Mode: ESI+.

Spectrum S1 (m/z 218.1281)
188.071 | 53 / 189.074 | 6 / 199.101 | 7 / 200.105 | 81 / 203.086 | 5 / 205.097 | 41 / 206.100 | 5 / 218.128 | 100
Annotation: Not annotated.
